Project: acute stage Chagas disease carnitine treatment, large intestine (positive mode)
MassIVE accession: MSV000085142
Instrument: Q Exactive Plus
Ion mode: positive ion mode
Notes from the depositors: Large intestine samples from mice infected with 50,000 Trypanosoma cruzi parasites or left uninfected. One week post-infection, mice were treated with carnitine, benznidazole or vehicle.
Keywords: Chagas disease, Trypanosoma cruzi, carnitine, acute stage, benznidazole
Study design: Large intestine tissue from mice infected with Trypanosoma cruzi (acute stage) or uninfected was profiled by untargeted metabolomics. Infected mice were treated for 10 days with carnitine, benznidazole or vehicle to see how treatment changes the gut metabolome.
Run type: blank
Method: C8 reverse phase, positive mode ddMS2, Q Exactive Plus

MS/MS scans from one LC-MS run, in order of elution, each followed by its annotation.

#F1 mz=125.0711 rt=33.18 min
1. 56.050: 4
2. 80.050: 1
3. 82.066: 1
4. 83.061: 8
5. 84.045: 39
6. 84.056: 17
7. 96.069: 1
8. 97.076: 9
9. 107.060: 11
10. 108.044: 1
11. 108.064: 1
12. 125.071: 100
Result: Composition C6H9N2O+; not identified further. Likely class: Diazines. Confidence 1.00.
Assigned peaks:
  m/z 125.071 precursor
  m/z 107.060 C6H7N2+ loss of H2O
  m/z 97.076 C5H9N2+ loss of CO
  m/z 84.045 C4H6NO+ loss of C2H3N
  m/z 83.061 C4H7N2+ loss of C2H2O
  m/z 56.050 C3H6N+ loss of C3H3NO

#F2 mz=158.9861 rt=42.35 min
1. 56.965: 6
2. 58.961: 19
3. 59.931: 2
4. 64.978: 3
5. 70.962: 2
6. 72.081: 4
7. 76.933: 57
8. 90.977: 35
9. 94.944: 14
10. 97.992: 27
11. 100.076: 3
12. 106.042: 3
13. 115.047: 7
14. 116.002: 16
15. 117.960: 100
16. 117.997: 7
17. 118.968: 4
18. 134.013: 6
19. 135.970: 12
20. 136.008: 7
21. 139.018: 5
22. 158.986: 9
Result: Unknown.

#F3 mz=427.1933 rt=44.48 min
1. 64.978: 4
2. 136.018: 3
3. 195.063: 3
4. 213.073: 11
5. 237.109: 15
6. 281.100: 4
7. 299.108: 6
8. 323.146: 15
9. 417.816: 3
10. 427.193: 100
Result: Likely formula C19H32O9 ([M+Na]+, ion C19H32NaO9+). Likely class: Carboxylic acids and derivatives. Confidence 0.98.
Assigned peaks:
  m/z 427.193 precursor
  m/z 323.146 C15H24NaO6+
  m/z 281.100 C12H18NaO6+
  m/z 237.109 C11H18NaO4+
  m/z 213.073 C8H14NaO5+
  m/z 195.063 C8H12NaO4+
Possible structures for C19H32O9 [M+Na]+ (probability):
  CC(O)CC(=O)OC(C)CC(=O)OC(C)CC(=O)OC(C)CC(=O)OC(C)C (in silico), p=20%
  something else, p=80%

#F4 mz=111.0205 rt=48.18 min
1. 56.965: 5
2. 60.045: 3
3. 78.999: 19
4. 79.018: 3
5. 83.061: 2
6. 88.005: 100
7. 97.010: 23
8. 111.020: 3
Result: No confident match or formula.

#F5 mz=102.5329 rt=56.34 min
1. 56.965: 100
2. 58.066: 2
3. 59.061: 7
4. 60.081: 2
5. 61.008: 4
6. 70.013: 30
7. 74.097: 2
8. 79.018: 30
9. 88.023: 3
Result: No annotation.

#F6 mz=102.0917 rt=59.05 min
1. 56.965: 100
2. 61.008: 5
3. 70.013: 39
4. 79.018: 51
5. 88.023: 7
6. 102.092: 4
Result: Unassigned.

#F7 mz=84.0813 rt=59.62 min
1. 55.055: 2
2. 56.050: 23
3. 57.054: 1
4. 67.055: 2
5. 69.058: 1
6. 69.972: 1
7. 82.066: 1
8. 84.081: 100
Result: No annotation.

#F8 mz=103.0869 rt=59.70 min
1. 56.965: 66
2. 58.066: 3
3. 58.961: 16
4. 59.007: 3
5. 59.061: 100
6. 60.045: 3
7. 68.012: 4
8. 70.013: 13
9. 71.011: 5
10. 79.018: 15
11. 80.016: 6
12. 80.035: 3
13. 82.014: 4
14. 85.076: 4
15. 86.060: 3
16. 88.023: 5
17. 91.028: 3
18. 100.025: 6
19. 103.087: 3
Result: No confident match or formula.

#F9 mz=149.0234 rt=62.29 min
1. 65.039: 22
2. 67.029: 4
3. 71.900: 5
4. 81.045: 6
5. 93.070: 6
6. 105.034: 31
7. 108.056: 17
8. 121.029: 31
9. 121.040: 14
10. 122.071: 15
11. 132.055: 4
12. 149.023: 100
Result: Composition C8H5O3+; not identified further. Confidence 1.00.
Assigned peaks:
  m/z 149.023 precursor
  m/z 121.029 C7H5O2+ loss of CO
  m/z 105.034 C7H5O+ loss of CO2
  m/z 65.039 C5H5+ loss of C3O3
